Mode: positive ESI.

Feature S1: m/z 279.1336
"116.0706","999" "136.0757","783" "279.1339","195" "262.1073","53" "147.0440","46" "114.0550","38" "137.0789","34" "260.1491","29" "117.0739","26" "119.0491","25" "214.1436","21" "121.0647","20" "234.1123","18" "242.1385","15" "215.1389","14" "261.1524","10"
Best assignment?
C14H18N2O4, seen as [M+H]+. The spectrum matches tyrosyl-proline, NC(Cc1ccc(O)cc1)C(=O)N1CCCC1C(=O)O (MSI level 2). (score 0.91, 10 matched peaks). It comes off at 37 s.
Assigned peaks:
- m/z 279.1339 C14H19N2O4+ precursor
- m/z 262.1073 C14H16NO4+
- m/z 234.1123 C13H16NO3+
- m/z 147.0440 C9H7O2+
- m/z 136.0757 C8H10NO+ tyrosine immonium
- m/z 121.0647 C8H9O+
- m/z 119.0491 C8H7O+
- m/z 116.0706 C5H10NO2+ (*N1CCCC1C(=O)O)
- m/z 114.0550 C5H8NO2+ (*N1CCCC1C(=O)O)

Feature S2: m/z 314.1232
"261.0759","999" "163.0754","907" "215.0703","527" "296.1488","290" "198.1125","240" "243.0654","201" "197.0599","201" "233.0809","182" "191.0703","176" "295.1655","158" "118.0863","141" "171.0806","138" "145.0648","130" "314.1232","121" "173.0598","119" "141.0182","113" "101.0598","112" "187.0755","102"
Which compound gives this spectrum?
Ion formula C14H20NO7+; adduct and structure open. It comes off at 89 s.
Assigned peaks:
- m/z 314.1232 C14H20NO7+ precursor
- m/z 261.0759 C14H13O5+
- m/z 243.0654 C14H11O4+
- m/z 233.0809 C13H13O4+
- m/z 215.0703 C13H11O3+
- m/z 198.1125 C10H16NO3+
- m/z 197.0599 C13H9O2+
- m/z 191.0703 C11H11O3+
- m/z 187.0755 C12H11O2+
- m/z 173.0598 C11H9O2+
- m/z 171.0806 C12H11O+
- m/z 163.0754 C10H11O2+
- m/z 145.0648 C10H9O+
- m/z 141.0182 C6H5O4+
- m/z 101.0598 C5H9O2+

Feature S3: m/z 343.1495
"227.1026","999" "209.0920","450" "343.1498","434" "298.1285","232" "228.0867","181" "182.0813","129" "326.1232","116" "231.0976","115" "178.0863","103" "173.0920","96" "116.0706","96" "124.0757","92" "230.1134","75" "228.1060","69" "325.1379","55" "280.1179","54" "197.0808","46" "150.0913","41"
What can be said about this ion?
Best ion formula, uncertain: C15H23N2O7+. It comes off at 37 s.
Assigned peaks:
- m/z 343.1498 C15H23N2O7+ precursor
- m/z 326.1232 C15H20NO7+
- m/z 325.1379 C15H21N2O6+
- m/z 298.1285 C14H20NO6+
- m/z 280.1179 C14H18NO5+
- m/z 231.0976 C9H15N2O5+
- m/z 228.0867 C10H14NO5+
- m/z 227.1026 C10H15N2O4+
- m/z 209.0920 C10H13N2O3+
- m/z 197.0808 C10H13O4+
- m/z 182.0813 C9H12NO3+
- m/z 178.0863 C10H12NO2+
- m/z 173.0920 C7H13N2O3+
- m/z 150.0913 C9H12NO+
- m/z 124.0757 C7H10NO+
- m/z 116.0706 C5H10NO2+

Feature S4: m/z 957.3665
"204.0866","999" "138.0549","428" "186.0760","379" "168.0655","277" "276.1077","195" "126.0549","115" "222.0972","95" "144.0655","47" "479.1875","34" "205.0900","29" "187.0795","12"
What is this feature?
Ion formula C38H61N4O24+; adduct and structure open. Class: Organooxygen compounds. It comes off at 60 s.
Assigned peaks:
- m/z 276.1077 C11H18NO7+
- m/z 222.0972 C8H16NO6+
- m/z 204.0866 C8H14NO5+
- m/z 186.0760 C8H12NO4+
- m/z 168.0655 C8H10NO3+
- m/z 144.0655 C6H10NO3+
- m/z 138.0549 C7H8NO2+
- m/z 126.0549 C6H8NO2+
Structure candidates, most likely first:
- CC(=O)NC1C(OC2C(CO)OC(OC3C(CO)OC(OC4C5COC(O5)C(NC(C)=O)C4OC(C)C(=O)O)C(NC(C)=O)C3O)C(NC(C)=O)C2OC(C)C(=O)O)OC(CO)C(O)C1O as [M+H]+ 0.27
- opyranose, CC(=O)NC1C(OC2C(CO)OC(OC3C(CO)OC(OC4C(CO)OC(O)C(NC(C)=O)C4OC(C)C(=O)O)C(NC(C)=O)C3O)C(NC(C)=O)C2OC(C)C(=O)O)OC(CO)C(O)C1O as [M+H-H2O]+ 0.11
- CC(=O)NC1C(O)OC(CO)C(OC2OC(CO)C(OC3OC(CO)C(OC4OC(CO)C(O)C(OC(C)C(=O)O)C4NC(C)=O)C(O)C3NC(C)=O)C(OC(C)C(=O)O)C2NC(C)=O)C1O as [M+H-H2O]+ 0.08
- other 0.54

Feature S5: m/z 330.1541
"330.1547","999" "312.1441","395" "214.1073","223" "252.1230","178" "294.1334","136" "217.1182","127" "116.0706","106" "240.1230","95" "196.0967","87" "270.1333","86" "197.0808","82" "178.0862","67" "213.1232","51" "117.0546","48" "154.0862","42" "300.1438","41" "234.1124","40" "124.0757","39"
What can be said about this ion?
Ion formula C15H24NO7+; adduct and structure open. It comes off at 47 s.
Assigned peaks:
- m/z 330.1547 C15H24NO7+ precursor
- m/z 312.1441 C15H22NO6+
- m/z 300.1438 C14H22NO6+
- m/z 294.1334 C15H20NO5+
- m/z 270.1333 C13H20NO5+
- m/z 252.1230 C13H18NO4+
- m/z 240.1230 C12H18NO4+
- m/z 234.1124 C13H16NO3+
- m/z 214.1073 C10H16NO4+
- m/z 197.0808 C10H13O4+
- m/z 196.0967 C10H14NO3+
- m/z 178.0862 C10H12NO2+
- m/z 154.0862 C8H12NO2+
- m/z 124.0757 C7H10NO+
- m/z 117.0546 C5H9O3+
- m/z 116.0706 C5H10NO2+

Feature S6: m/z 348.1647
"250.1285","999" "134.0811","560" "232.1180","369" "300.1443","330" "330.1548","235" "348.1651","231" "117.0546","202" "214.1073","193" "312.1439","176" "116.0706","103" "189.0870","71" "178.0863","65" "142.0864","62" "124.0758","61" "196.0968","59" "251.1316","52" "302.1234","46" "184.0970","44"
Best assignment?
Best ion formula, uncertain: C15H26NO8+. It comes off at 52 s.
Assigned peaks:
- m/z 348.1651 C15H26NO8+ precursor
- m/z 330.1548 C15H24NO7+
- m/z 312.1439 C15H22NO6+
- m/z 302.1234 C13H20NO7+
- m/z 300.1443 C14H22NO6+
- m/z 250.1285 C10H20NO6+
- m/z 232.1180 C10H18NO5+
- m/z 214.1073 C10H16NO4+
- m/z 196.0968 C10H14NO3+
- m/z 184.0970 C9H14NO3+
- m/z 178.0863 C10H12NO2+
- m/z 142.0864 C7H12NO2+
- m/z 134.0811 C5H12NO3+
- m/z 124.0758 C7H10NO+
- m/z 117.0546 C5H9O3+
- m/z 116.0706 C5H10NO2+

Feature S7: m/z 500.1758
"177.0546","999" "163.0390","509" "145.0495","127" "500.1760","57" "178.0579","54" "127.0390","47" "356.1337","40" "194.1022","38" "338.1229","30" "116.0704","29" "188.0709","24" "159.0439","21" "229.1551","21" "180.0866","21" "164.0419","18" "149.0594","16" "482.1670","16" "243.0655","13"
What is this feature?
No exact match. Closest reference: Hygromycin A, CC(=O)C1OC(Oc2ccc(C=C(C)C(=O)NC3C(O)C(O)C4OCOC4C3O)cc2O)C(O)C1O ([M+H]+ 512.1763), shifted by -12.0000 (-C). So [M+H]+ of C22H29NO12. Treat the relationship as a lead only. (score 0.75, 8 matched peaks). It comes off at 58 s.
Assigned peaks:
- m/z 500.1760 C22H30NO12+ precursor
- m/z 482.1670 C22H28NO11+
- m/z 356.1337 C16H22NO8+
- m/z 338.1229 C16H20NO7+
- m/z 243.0655 C14H11O4+
- m/z 180.0866 C6H14NO5+
- m/z 177.0546 C10H9O3+
- m/z 159.0439 C10H7O2+
- m/z 149.0594 C9H9O2+
- m/z 145.0495 C6H9O4+
- m/z 127.0390 C6H7O3+

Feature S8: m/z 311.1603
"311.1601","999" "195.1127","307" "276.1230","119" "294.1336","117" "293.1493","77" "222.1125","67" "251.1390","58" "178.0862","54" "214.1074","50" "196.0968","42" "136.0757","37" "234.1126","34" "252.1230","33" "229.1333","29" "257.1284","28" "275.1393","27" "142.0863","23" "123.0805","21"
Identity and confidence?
C15H23N2O5+; most likely C15H22N2O5 as [M+H]+. No structure assigned. It comes off at 89 s.
Assigned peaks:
- m/z 311.1601 C15H23N2O5+ precursor
- m/z 294.1336 C15H20NO5+
- m/z 293.1493 C15H21N2O4+
- m/z 276.1230 C15H18NO4+
- m/z 275.1393 C15H19N2O3+
- m/z 257.1284 C15H17N2O2+
- m/z 252.1230 C13H18NO4+
- m/z 251.1390 C13H19N2O3+
- m/z 234.1126 C13H16NO3+
- m/z 229.1333 C14H17N2O+
- m/z 222.1125 C12H16NO3+
- m/z 214.1074 C10H16NO4+
- m/z 196.0968 C10H14NO3+
- m/z 195.1127 C10H15N2O2+
- m/z 178.0862 C10H12NO2+
- m/z 142.0863 C7H12NO2+
- m/z 136.0757 C8H10NO+
- m/z 123.0805 C8H11O+

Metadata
Organism or sample type: Streptomyces sp.
Acquired on: Q Exactive
Method: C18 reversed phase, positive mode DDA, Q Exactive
Time: 14 days
Extract: methanol
Medium: ISP-2 agar
Material: culture extract
Project: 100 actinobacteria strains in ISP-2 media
